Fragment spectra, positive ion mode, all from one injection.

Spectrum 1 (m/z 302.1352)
s, >40%:
70.065 [C4H8N+] 116.071 [C5H10NO2+]
m, 10-40%:
159.077 [C6H11N2O3+] 243.170 302.134 [C12H20N3O6+ (precursor)]
w, <10%:
70.029 [C3H4NO+] 84.081 [C5H10N+] 88.039 [C3H6NO2+] 100.039 [C4H6NO2+] 102.055 [C4H8NO2+] 173.092 [C7H13N2O3+] 187.071 [C7H11N2O4+] 256.074
What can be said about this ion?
C12H20N3O6+; most likely C12H19N3O6 as [M+H]+. No structure assigned. Estimated probability 1.00. RT 1.1 min.

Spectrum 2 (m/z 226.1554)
s, >40%:
70.065 [C4H8N+] 125.071 [C6H9N2O+] 209.128 [C11H17N2O2+ loss of NH3] 226.155 [C11H20N3O2+ (precursor)]
m, 10-40%:
84.081 [C5H10N+] 110.071 [C5H8N3+]
w, <10%:
84.044 [C4H6NO+] 96.044 [C5H6NO+] 112.087 [C5H10N3+] 140.034 154.074 180.064 181.097 [C9H13N2O2+ loss of C2H7N] 181.134 [C10H17N2O+ loss of CH3NO] 209.093
Identity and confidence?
Ion formula C11H20N3O2+; adduct and structure open. Estimated probability 0.90. RT 1.1 min.

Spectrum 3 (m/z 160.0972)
s, >40%:
98.060 [C5H8NO+ loss of C2H6O2] 142.086 [C7H12NO2+ loss of H2O]
m, 10-40%:
70.065 [C4H8N+ loss of C3H6O3] 86.060 [C4H8NO+ loss of C3H6O2] 114.055 114.128 124.076 [C7H10NO+ loss of 2 H2O] 160.097 [C7H14NO3+ (precursor)]
w, <10%:
60.081 69.034 [C4H5O+ loss of C3H9NO2] 96.081 [C6H10N+ loss of CH2O2 + H2O] 100.076 [C5H10NO+ loss of C2H4O2] 113.964
Annotation?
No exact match. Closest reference: N-methyldeoxynojirimycin, CN1CC(O)C(O)C(O)C1CO ([M+H]+ 178.1074), shifted by -18.0106 (-H2O). Ion formula C7H14NO3+. The formula is firmer than the structure. RT 1.1 min.

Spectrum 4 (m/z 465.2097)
s, >40%:
70.065 [C4H8N+] 213.123 [C10H17N2O3+]
m, 10-40%:
110.071 [C5H8N3+] 116.071 [C5H10NO2+] 156.077 [C6H10N3O2+] 164.082 [C8H10N3O+] 225.098 253.093 [C10H13N4O4+] 465.207 [C20H29N6O7+ (precursor)]
w, <10%:
84.081 [C5H10N+] 95.060 [C5H7N2+] 122.071 [C6H8N3+] 207.088 447.199 [C20H27N6O6+ loss of H2O]
What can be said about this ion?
C20H29N6O7+; most likely C20H28N6O7 as [M+H]+. No structure assigned. Estimated probability 1.00. RT 1.1 min.
Chance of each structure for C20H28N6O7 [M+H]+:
NC(CC(=O)O)C(=O)NC(Cc1cnc[nH]1)C(=O)N1CCCC1C(=O)N1CCCC1C(=O)O (in silico): 22%
something else: 78%

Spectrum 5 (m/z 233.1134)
s, >40%:
72.081 [C4H10N+] 88.039 [C3H6NO2+] 187.108 [C8H15N2O3+ loss of CH2O2]
m, 10-40%:
70.029 [C3H4NO+] 74.024 [C2H4NO2+] 82.065 118.086 [C5H12NO2+] 127.086 [C6H11N2O+] 142.086 [C7H12NO2+ loss of C2H5NO3] 152.071 [C8H10NO2+ loss of CH7NO3] 185.092 198.076 [C9H12NO4+ loss of H2O + NH3] 215.102 [C9H15N2O4+ loss of H2O] 233.114 [C9H17N2O5+ (precursor)]
w, <10%:
55.055 [C4H7+] 56.050 [C3H6N+] 70.065 [C4H8N+] 84.081 [C5H10N+] 86.096 [C5H12N+] 88.076 98.024 [C4H4NO2+] 110.024 [C5H4NO2+] 116.071 [C5H10NO2+] 128.071 148.112 169.097 [C8H13N2O2+ loss of CH2O2 + H2O] 170.082 [C8H12NO3+ loss of CH5NO2]
Annotation?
Level 3: related to the [M+H]+ ion of aspartylleucine, CC(C)CC(NC(=O)C(N)CC(=O)O)C(=O)O, with -CH2 (-14.0157 Da). So [M+H]+ of C9H16N2O5. The formula is firmer than the structure. RT 1.2 min.

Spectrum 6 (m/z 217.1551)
s, >40%:
72.081 [C4H10N+] 84.081 [C5H10N+]
m, 10-40%:
154.123 [C9H16NO+ loss of CH5NO2] 189.069 217.155 [C10H21N2O3+ (precursor)]
w, <10%:
55.055 [C4H7+] 70.065 [C4H8N+] 111.092 [C6H11N2+] 112.076 [C6H10NO+] 114.037 130.050 [C5H8NO3+ loss of C5H13N] 130.087 [C6H12NO2+ loss of C4H9NO] 155.082 [C7H11N2O2+ loss of C3H10O] 156.090 171.149 [C9H19N2O+ loss of CH2O2]
What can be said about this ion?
C10H21N2O3+; most likely C10H20N2O3 as [M+H]+. No structure assigned. Estimated probability 0.97. RT 1.4 min.

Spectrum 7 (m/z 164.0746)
s, >40%:
56.050 [C3H6N+] 61.011 [C2H5S+] 104.053 [C4H10NS+ loss of C2H4O2]
m, 10-40%:
87.026 [C4H7S+ loss of C2H7NO2] 88.039 [C3H6NO2+ loss of C3H8S] 116.071 [C5H10NO2+ loss of CH4S] 147.048 [C6H11O2S+ loss of NH3] 164.071
w, <10%:
84.044 [C4H6NO+ loss of C2H8OS]
What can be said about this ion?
Neutral formula C6H13NO2S ([M+H]+); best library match Methionine methyl ester, SMILES COC(=O)C(N)CCSC. RT 1.5 min.

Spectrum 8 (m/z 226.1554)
s, >40%:
70.065 [C4H8N+] 125.071 [C6H9N2O+] 209.128 [C11H17N2O2+ loss of NH3] 226.155 [C11H20N3O2+ (precursor)]
m, 10-40%:
84.081 [C5H10N+] 180.065
w, <10%:
56.050 [C3H6N+] 72.081 [C4H10N+] 84.044 [C4H6NO+] 99.055 [C4H7N2O+] 110.071 [C5H8N3+] 112.076 [C6H10NO+] 112.087 [C5H10N3+] 127.051 [C5H7N2O2+ loss of C6H13N] 140.034 152.070 [C8H10NO2+ loss of C3H10N2] 153.066 [C7H9N2O2+ loss of C4H11N] 154.073 181.134 [C10H17N2O+ loss of CH3NO] 208.060 209.093
What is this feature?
Ion formula C11H20N3O2+; adduct and structure open. Estimated probability 0.90. RT 1.5 min.

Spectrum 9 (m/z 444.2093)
s, >40%:
84.044 [C4H6NO+] 101.071 [C4H9N2O+] 173.092 [C7H13N2O3+] 329.145 [C13H21N4O6+]
m, 10-40%:
70.065 [C4H8N+] 83.060 [C4H7N2+] 84.081 [C5H10N+] 88.039 [C3H6NO2+] 102.055 [C4H8NO2+] 116.071 [C5H10NO2+] 128.071 [C6H10NO2+] 201.087 [C8H13N2O4+] 218.113 [C8H16N3O4+] 226.119 [C10H16N3O3+] 227.103 [C10H15N2O4+] 244.130 [C10H18N3O4+]
w, <10%:
56.050 [C3H6N+] 70.029 [C3H4NO+] 72.081 [C4H10N+] 86.060 [C4H8NO+] 86.096 [C5H12N+] 113.071 [C5H9N2O+] 129.066 [C5H9N2O2+] 141.066 [C6H9N2O2+] 152.057 156.066 [C7H10NO3+] 301.151 [C12H21N4O5+] 444.209 [C18H30N5O8+ (precursor)]
What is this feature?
C18H30N5O8+; most likely C18H29N5O8 as [M+H]+. No structure assigned. Estimated probability 0.98. RT 1.5 min.

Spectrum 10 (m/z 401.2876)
s, >40%:
70.065 [C4H8N+] 86.096 [C5H12N+] 401.287 [C18H37N6O4+ (precursor)]
m, 10-40%:
84.081 [C5H10N+] 116.071 [C5H10NO2+] 175.119 [C6H15N4O2+] 199.180 [C11H23N2O+]
w, <10%:
60.056 69.070 [C5H9+] 72.081 [C4H10N+] 112.087 [C5H10N3+] 130.098 [C5H12N3O+] 156.114 [C7H14N3O+] 158.092 [C6H12N3O2+] 271.177 [C12H23N4O3+]
Best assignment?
[M+H]+ of leucylisoleucylarginine (C18H36N6O4); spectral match. CCC(C)C(NC(=O)C(N)CC(C)C)C(=O)NC(CCCN=C(N)N)C(=O)O Alternative with the same formula: leucylleucylarginine (CC(C)CC(N)C(=O)NC(CC(C)C)C(=O)NC(CCCN=C(N)N)C(=O)O). RT 1.5 min.

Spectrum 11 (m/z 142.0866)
s, >40%:
100.076 [C5H10NO+ loss of C2H2O]
m, 10-40%:
113.964 142.086 [C7H12NO2+ (precursor)]
w, <10%:
56.050 [C3H6N+ loss of C4H6O2] 56.943 72.937 114.092 131.974
What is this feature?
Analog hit: 3-hydroxybutyroyl GABA | CC(O)CC(=O)NCCCC(=O)O | [M+H-H2O]+ | delta -30.0106 | -CH2O. Ion formula C7H12NO2+. Treat the relationship as a lead only. RT 1.7 min.

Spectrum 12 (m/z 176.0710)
s, >40%:
158.060 [C10H8NO+ loss of H2O] 176.071 [C10H10NO2+ (precursor)]
m, 10-40%:
130.065 [C9H8N+ loss of CH2O2]
w, <10%:
55.935 91.054 [C7H7+ loss of C3H3NO2] 94.065 [C6H8N+ loss of C4H2O2] 103.054 [C8H7+ loss of C2H3NO2] 128.950 140.050 [C10H6N+ loss of 2 H2O] 148.097
Which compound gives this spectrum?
C10H10NO2+; most likely C10H9NO2 as [M+H]+. No structure assigned. Estimated probability 0.87. RT 2.2 min.

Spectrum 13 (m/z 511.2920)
s, >40%:
84.081 [C5H10N+] 155.118 [C8H15N2O+] 493.280 [C28H37N4O4+ loss of H2O] 511.294 [C28H39N4O5+ (precursor)]
m, 10-40%:
70.065 [C4H8N+] 72.081 [C4H10N+] 98.097 [C6H12N+] 100.076 [C5H10NO+] 112.112 [C7H14N+] 113.071 [C5H9N2O+] 119.049 [C8H7O+] 120.057 145.028 [C9H5O2+] 251.070 [C16H11O3+] 265.085 [C17H13O3+]
w, <10%:
56.050 [C3H6N+] 84.045 [C4H6NO+] 91.054 [C7H7+] 92.955 105.118 110.071 [C5H8N3+] 110.096 [C7H12N+] 117.033 [C8H5O+] 135.044 [C8H7O2+] 146.036 169.135 [C9H17N2O+] 214.194 221.273
Best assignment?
C28H39N4O5+; most likely C28H38N4O5 as [M+H]+. No structure assigned. Estimated probability 0.92. RT 2.3 min.

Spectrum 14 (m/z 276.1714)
s, >40%:
84.081 [C5H10N+] 91.054 [C7H7+] 259.144 [C15H19N2O2+ loss of NH3] 276.171 [C15H22N3O2+ (precursor)]
m, 10-40%:
86.096 [C5H12N+] 112.076 [C6H10NO+] 120.081 [C8H10N+] 130.065 [C9H8N+] 175.087 [C10H11N2O+] 186.128 [C13H16N+ loss of C2H6N2O2] 231.149 [C14H19N2O+ loss of CH3NO]
w, <10%:
69.070 [C5H9+] 70.065 [C4H8N+] 83.060 [C4H7N2+] 98.096 [C6H12N+] 113.035 [C4H5N2O2+] 129.102 [C6H13N2O+] 132.101 [C6H14NO2+] 133.032 147.092 [C9H11N2+] 157.076 [C10H9N2+] 203.082 [C11H11N2O2+ loss of C4H11N] 230.139 234.077 273.161
Best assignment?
C15H22N3O2+; most likely C15H21N3O2 as [M+H]+. No structure assigned. Estimated probability 0.95. RT 2.4 min.
Chance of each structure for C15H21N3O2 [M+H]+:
3-(4-aminobutyl)-6-benzylpiperazine-2,5-dione, NCCCCC1NC(=O)C(Cc2ccccc2)NC1=O: 17%
CC(C)(N)CC1NC(=O)C(Cc2ccccc2)NC1=O (in silico): 5%
something else: 78%

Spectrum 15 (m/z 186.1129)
s, >40%:
69.070 [C5H9+] 100.039 [C4H6NO2+ loss of C5H10O] 140.071 [C7H10NO2+ loss of C2H6O] 186.112 [C9H16NO3+ (precursor)]
m, 10-40%:
55.935 56.942 70.065 [C4H8N+] 72.937 84.045 [C4H6NO+] 90.948 98.060 [C5H8NO+ loss of C4H8O2] 101.023 [C4H5O3+ loss of C5H11N] 112.076 [C6H10NO+ loss of C3H6O2] 113.964 118.050 [C4H8NO3+ loss of C5H8] 130.050 [C5H8NO3+ loss of C4H8] 131.974 163.940 168.102 [C9H14NO2+ loss of H2O]
w, <10%:
55.054 [C4H7+] 98.096 [C6H12N+ loss of C3H4O3] 105.935 118.943 119.975 123.945 126.055 [C6H8NO2+ loss of C3H8O] 128.951 140.143
What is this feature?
Ion formula C9H16NO3+; adduct and structure open. Estimated probability 0.99. RT 2.6 min.
Chance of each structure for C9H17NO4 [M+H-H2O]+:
4-[(2-hydroxy-3-methylbutyl)amino]-4-oxobutanoic acid, CC(C)C(O)CNC(=O)CCC(=O)O: 8%
4-(4-hydroxypentan-2-ylamino)-4-oxobutanoic acid, CC(O)CC(C)NC(=O)CCC(=O)O: 5%
something else: 87%

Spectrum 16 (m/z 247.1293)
s, >40%:
86.096 [C5H12N+] 201.123 [C9H17N2O3+ loss of CH2O2]
m, 10-40%:
70.029 [C3H4NO+] 70.065 [C4H8N+] 74.024 [C2H4NO2+] 88.039 [C3H6NO2+] 98.984 132.102 [C6H14NO2+] 247.129 [C10H19N2O5+ (precursor)]
w, <10%:
69.070 [C5H9+] 72.081 [C4H10N+] 110.024 [C5H4NO2+] 112.087 118.086 [C5H12NO2+] 155.118 [C8H15N2O+ loss of C2H4O4] 158.060 [C10H8NO+ loss of H11NO4] 166.087 [C9H12NO2+ loss of CH7NO3] 173.021 212.092 [C10H14NO4+ loss of H2O + NH3] 229.119 [C10H17N2O4+ loss of H2O]
What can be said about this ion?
C10H19N2O5+; most likely C10H18N2O5 as [M+H]+. No structure assigned. Estimated probability 0.96. RT 2.7 min.
Chance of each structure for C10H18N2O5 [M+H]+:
beta-Aspartylleucine, CC(C)CC(NC(=O)CC(N)C(=O)O)C(=O)O: 43%
Asp-Ile, CCC(C)C(NC(=O)C(N)CC(=O)O)C(=O)O: 3%
something else: 54%

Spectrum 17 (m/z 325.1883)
s, >40%:
84.081 [C5H10N+] 153.055 166.061 325.187
m, 10-40%:
70.065 [C4H8N+] 72.081 [C4H10N+] 114.103 120.056 130.086 [C6H12NO2+] 140.034 154.050 172.096 195.065 266.138 308.161 [C20H22NO2+ loss of NH3]
w, <10%:
67.054 [C5H7+] 85.065 [C5H9O+] 86.097 [C5H12N+] 97.076 [C5H9N2+] 112.039 [C5H6NO2+] 115.087 [C5H11N2O+] 122.071 126.092 [C7H12NO+] 134.071 137.060 [C8H9O2+] 162.055 [C9H8NO2+] 180.077 265.155
Best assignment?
Ion formula C20H25N2O2+; adduct and structure open. Estimated probability 1.00. RT 2.8 min.

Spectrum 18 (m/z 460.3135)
s, >40%:
72.081 [C4H10N+] 84.081 [C5H10N+] 86.096 [C5H12N+] 460.313 [C21H42N5O6+ (precursor)]
m, 10-40%:
70.065 [C4H8N+] 74.060 [C3H8NO+] 128.107 [C7H14NO+] 129.102 [C6H13N2O+] 130.086 [C6H12NO2+] 147.113 [C6H15N2O2+] 183.113 [C9H15N2O2+] 187.144 [C9H19N2O2+] 260.197 [C12H26N3O3+]
w, <10%:
55.054 [C4H7+] 56.050 [C3H6N+] 70.029 [C3H4NO+] 84.045 [C4H6NO+] 101.071 [C4H9N2O+] 110.071 [C5H8N3+] 116.071 [C5H10NO2+] 138.092 [C8H12NO+] 173.129 [C8H17N2O2+] 201.124 [C9H17N2O3+] 242.187 [C12H24N3O2+] 248.125 [C9H18N3O5+] 296.197 [C15H26N3O3+] 361.246 [C16H33N4O5+ loss of C5H9NO] 442.305 [C21H40N5O5+ loss of H2O]
Best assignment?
C21H42N5O6+; most likely C21H41N5O6 as [M+H]+. No structure assigned. Estimated probability 1.00. RT 2.9 min.

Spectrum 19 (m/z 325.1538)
s, >40%:
120.056 166.061
m, 10-40%:
70.065 [C4H8N+] 84.081 [C5H10N+]
w, <10%:
86.096 [C5H12N+] 121.040 [C6H5N2O+] 122.071 130.086 [C6H12NO2+] 137.060 [C8H9O2+] 140.035 [C6H6NO3+]
Which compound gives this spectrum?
Formula C19H20N2O3 ([M+H]+), rings plus double bonds: 11. No structure assigned. RT 3.1 min.

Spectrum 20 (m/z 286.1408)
s, >40%:
86.096 [C5H12N+] 99.055 127.050 240.134 [C14H19NNaO+ loss of CH2O2]
m, 10-40%:
56.050 [C3H6N+] 70.065 [C4H8N+] 84.081 [C5H10N+] 155.045 [C9H8NaO+] 172.072 [C9H11NNaO+] 286.140 [C15H21NNaO3+ (precursor)]
w, <10%:
69.070 [C5H9+] 70.029 [C3H4NO+] 116.071 [C5H10NO2+] 127.087 268.131 [C15H19NNaO2+ loss of H2O]
Identity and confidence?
Ion formula C15H21NNaO3+; adduct and structure open. Another ion of the same compound would help confirm this. Estimated probability 0.95. RT 3.1 min.

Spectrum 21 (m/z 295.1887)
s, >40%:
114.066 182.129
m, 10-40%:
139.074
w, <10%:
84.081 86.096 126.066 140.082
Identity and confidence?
Not annotated. RT 3.1 min.

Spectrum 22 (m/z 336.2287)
s, >40%:
107.049 [C7H7O+] 206.118 [C12H16NO2+] 336.228 [C18H30N3O3+ (precursor)]
m, 10-40%:
70.065 [C4H8N+] 72.081 [C4H10N+] 84.081 [C5H10N+] 100.076 [C5H10NO+] 123.079 149.060 [C9H9O2+]
w, <10%:
86.096 [C5H12N+] 114.091 [C6H12NO+] 120.081 [C8H10N+] 132.066 [C5H10NO3+] 234.124 [C12H16N3O2+]
What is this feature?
C18H30N3O3+; most likely C18H29N3O3 as [M+H]+. No structure assigned. Estimated probability 0.95. RT 3.1 min.
Chance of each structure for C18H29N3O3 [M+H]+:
CC(=O)NCCCCNCCCNC(=O)CCc1ccc(O)cc1 (in silico): 20%
CC(=O)NCCCNCCCCNC(=O)CCc1ccc(O)cc1 (in silico): 3%
something else: 77%

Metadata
Organism or sample type: Mus musculus
Mass spectrometer: Q Exactive
Material: feces
Method: Q Exactive
Strain: C57BL/6J
Project: Hyperglycemic Gut Antibiotic Resilience
Tags: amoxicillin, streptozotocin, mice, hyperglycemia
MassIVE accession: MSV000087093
